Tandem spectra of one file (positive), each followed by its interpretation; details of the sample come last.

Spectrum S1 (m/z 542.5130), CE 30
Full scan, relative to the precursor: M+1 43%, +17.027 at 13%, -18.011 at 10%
• (57.0707 10) C4H9+
• (60.0452 54) C2H6NO+
• (67.0550 12) C5H7+
• (69.0706 13) C5H9+
• (70.0658 13) C4H8N+
• (71.0862 8) C5H11+
• (81.0704 26) C6H9+
• (83.0861 22) C6H11+
• (95.0859 32) C7H11+
• (97.1015 19) C7H13+
• (109.1014 20) C8H13+
• (111.1170 8) C8H15+
• (121.1013 5) C9H13+
• (123.1168 12) C9H15+
• (219.2105 7) C16H27+
• (237.2208 7) C16H29O+
• (240.2681 9) C16H34N+
• (252.2680 64) C17H34N+
• (253.2715 12)
• (254.2473 24) C16H32NO+
• (256.2637 7) C16H34NO+
• (266.2838 9) C18H36N+
• (268.2628 5) C17H34NO+
• (270.2786 100) C17H36NO+
• (271.2820 18)
• (284.2942 15) C18H38NO+
• (288.2892 10) C17H38NO2+
• (294.2784 6) C19H36NO+
• (312.2890 18) C19H38NO2+
• (324.1734 7)
• (488.4819 6) C33H62NO+ (loss of 3 H2O)
• (506.4921 48) C33H64NO2+ (loss of 2 H2O)
• (507.4954 20)
• (524.5025 95) C33H66NO3+ (loss of H2O)
• (525.5059 40)
• (526.5090 10)
-> Likely formula C33H67NO4 ([M+H]+, ion C33H68NO4+). Likely class: Sphingolipids. Confidence 0.96. tR 2.2 min.

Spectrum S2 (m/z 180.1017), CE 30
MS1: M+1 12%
• (120.0808 5) C8H10N+ (loss of C2H4O2)
• (121.0886 2) C8H11N+•
• (121.1012 1) C9H13+ (loss of CHNO2)
• (122.0964 1) C8H12N+ (loss of C2H2O2)
• (123.0805 1) C8H11O+ (loss of C2H3NO)
• (138.0911 1) C8H12NO+ (loss of C2H2O)
• (150.0266 1)
• (162.0911 3) C10H12NO+ (loss of H2O)
• (180.1016 100) precursor
-> The ion is C10H14NO2+. Likely class: Pyridines and derivatives. Confidence 1.00. tR 2.2 min.

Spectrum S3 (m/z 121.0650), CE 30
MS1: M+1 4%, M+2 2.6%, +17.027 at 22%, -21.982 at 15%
• (53.0394 4)
• (59.0685 2)
• (73.0849 2)
• (74.0873 8)
• (76.0948 3)
• (79.0548 7) C6H7+ (loss of C2H2O)
• (91.0547 63) C7H7+ (loss of CH2O)
• (92.0580 9)
• (93.0703 100) C7H9+ (loss of CO)
• (94.0736 10)
• (95.0494 4) C6H7O+ (loss of C2H2)
• (102.1094 2)
• (103.0545 6) C8H7+ (loss of H2O)
• (105.0450 3)
• (105.0701 9)
• (109.0651 2)
• (119.0493 16)
• (119.0604 5)
• (119.0856 32)
• (121.0649 27) precursor
-> The ion is C8H9O+. Confidence 1.00. tR 2.2 min.

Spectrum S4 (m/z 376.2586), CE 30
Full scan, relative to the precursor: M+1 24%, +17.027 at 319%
• (57.0686 1)
• (57.0707 3) C4H9+
• (70.0658 1) C4H8N+
• (81.0704 1) C6H9+
• (86.0969 1) C5H12N+
• (87.0905 1)
• (89.0601 1)
• (94.0639 1)
• (95.0859 1) C7H11+
• (102.1093 1)
• (107.0858 1) C8H11+
• (109.1014 1) C8H13+
• (116.0707 2) C5H10NO2+
• (120.0809 1) C8H10N+
• (121.1013 1) C9H13+
• (135.1168 1) C10H15+
• (147.1167 1) C11H15+
• (149.1323 1) C11H17+
• (161.1322 1) C12H17+
• (209.1282 3) C11H17N2O2+
• (229.1541 1) C11H21N2O3+
• (292.2014 3) C16H26N3O2+ (loss of C5H8O)
• (293.1855 7) C16H25N2O3+ (loss of C5H9N)
• (294.1896 1)
• (302.1858 9) C17H24N3O2+ (loss of C4H10O)
• (303.1896 2)
• (339.2673 1)
• (356.2666 1)
• (357.2788 1)
• (358.2486 2) C21H32N3O2+ (loss of H2O)
• (376.2588 100) precursor
-> Best ion formula, uncertain: C21H34N3O3+. Confidence 0.83. tR 2.2 min.

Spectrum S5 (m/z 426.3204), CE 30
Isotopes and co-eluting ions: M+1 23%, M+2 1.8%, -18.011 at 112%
• (57.0707 6) C4H9+
• (69.0706 13) C5H9+
• (70.0658 19)
• (72.0814 33)
• (81.0704 11) C6H9+
• (83.0861 7) C6H11+
• (86.0969 6)
• (95.0859 10) C7H11+
• (105.0701 7) C8H9+
• (109.1013 9) C8H13+
• (116.0707 13)
• (121.1012 6) C9H13+
• (133.1011 6) C10H13+
• (135.1167 6) C10H15+
• (140.0704 9)
• (145.1010 6) C11H13+
• (147.1166 7) C11H15+
• (149.0959 23) C10H13O+
• (149.1323 6) C11H17+
• (159.1166 22) C12H15+
• (161.1322 11) C12H17+
• (165.0908 54) C10H13O2+
• (173.1322 6) C13H17+
• (183.1489 8)
• (205.1219 8) C13H17O2+
• (211.1073 9)
• (211.1436 17)
• (213.1633 6) C16H21+
• (319.2414 7)
• (324.3252 23) C21H42NO+
• (337.2518 23) C24H33O+ (loss of H11NO4)
• (338.2552 7)
• (355.2622 100) C24H35O2+ (loss of H9NO3)
• (356.2655 29)
• (373.2728 22) C24H37O3+ (loss of 2 H2O + NH3)
• (374.2762 6)
-> The ion is C24H44NO5+. Likely class: Steroids and steroid derivatives. Confidence 0.98. tR 2.3 min.

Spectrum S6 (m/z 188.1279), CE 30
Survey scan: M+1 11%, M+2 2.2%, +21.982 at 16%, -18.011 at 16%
• (57.0344 10) C3H5O+
• (57.0707 6) C4H9+
• (58.0660 3)
• (58.9958 9)
• (69.0705 4)
• (71.0498 16) C4H7O+
• (72.0815 62) C4H10N+
• (84.0813 65) C5H10N+
• (85.0847 4)
• (86.0969 100) C5H12N+
• (86.9904 15)
• (87.0905 3)
• (87.1003 5)
• (104.0708 3)
• (105.0007 23)
• (113.0968 4)
• (116.0707 6) C5H10NO2+ (loss of C4H8O)
• (118.0863 45) C5H12NO2+ (loss of C4H6O)
• (119.0855 4)
• (128.1157 9)
• (132.1018 42) C6H14NO2+ (loss of C3H4O)
• (133.1009 3)
• (140.1069 4)
• (142.0684 45)
• (142.1225 33) C8H16NO+ (loss of CH2O2)
• (143.0717 4)
• (143.1257 3)
• (143.1346 9)
• (145.1009 5)
• (147.1166 4)
• (149.0232 10)
• (167.0551 4)
• (171.1568 4)
• (186.1121 4)
• (186.1758 5)
• (188.1275 4) precursor
-> Likely formula C9H17NO3 ([M+H]+, ion C9H18NO3+). Likely class: Carboxylic acids and derivatives. Confidence 0.78. tR 2.3 min.

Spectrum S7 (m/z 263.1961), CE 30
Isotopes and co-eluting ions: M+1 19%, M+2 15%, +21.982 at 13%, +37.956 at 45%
• (57.0707 3)
• (59.0500 4) C3H7O+
• (69.0706 3)
• (70.0658 3)
• (72.0451 4)
• (81.0704 4)
• (86.0969 5) C5H12N+
• (87.0905 3)
• (89.0602 5) C4H9O2+
• (95.0859 4) C7H11+
• (98.0968 5) C6H12N+
• (100.0219 3)
• (100.0937 3)
• (102.1093 3)
• (104.0531 6)
• (107.0705 3)
• (107.0858 2)
• (109.1014 4)
• (115.1125 3)
• (116.0707 6) C5H10NO2+
• (116.1071 3)
• (119.0492 6) C8H7O+
• (120.0808 10) C8H10N+
• (121.1012 3)
• (128.1157 3)
• (130.0862 46) C6H12NO2+
• (130.1313 3)
• (131.0895 3)
• (143.1346 3)
• (156.1381 22) C9H18NO+
• (174.1486 100) C9H20NO2+ (loss of C3H7NO2)
• (175.1521 10)
• (215.1176 10)
• (216.1212 4)
• (261.1227 5)
• (263.1959 10) precursor
-> Likely formula C12H26N2O4 ([M+H]+, ion C12H27N2O4+). Confidence 0.92. tR 2.3 min.

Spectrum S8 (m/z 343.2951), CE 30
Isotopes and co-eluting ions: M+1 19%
• (59.0500 4) C3H7O+
• (70.0658 5) C4H8N+
• (86.0969 6) C5H12N+
• (89.0602 13)
• (103.0756 3)
• (116.0707 6) C5H10NO2+
• (133.0858 7)
• (211.1075 2)
• (240.2317 100) C15H30NO+
• (241.2351 18)
• (269.0373 3)
-> The ion is C19H39N2O3+. Likely class: Carboxylic acids and derivatives. Confidence 1.00. tR 2.3 min.

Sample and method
Organism or sample type: Mus musculus gut microbiota
Mass spectrometer: Thermo Q Exactive Orbitrap
Study design: Fecal microbiota from mice were cultured anaerobically with 13C-labelled inulin or 13C-cellulose to trace fiber-derived metabolites. The design pairs each mouse sample across the two fibers, and the culture medium was analysed by stable isotope-resolved metabolomics.
Material: culture medium of fecal microbiota
Method: HILIC positive mode
Dose: 4 g/L
Time: 24 h
Treatment: 13C-cellulose
Dataset: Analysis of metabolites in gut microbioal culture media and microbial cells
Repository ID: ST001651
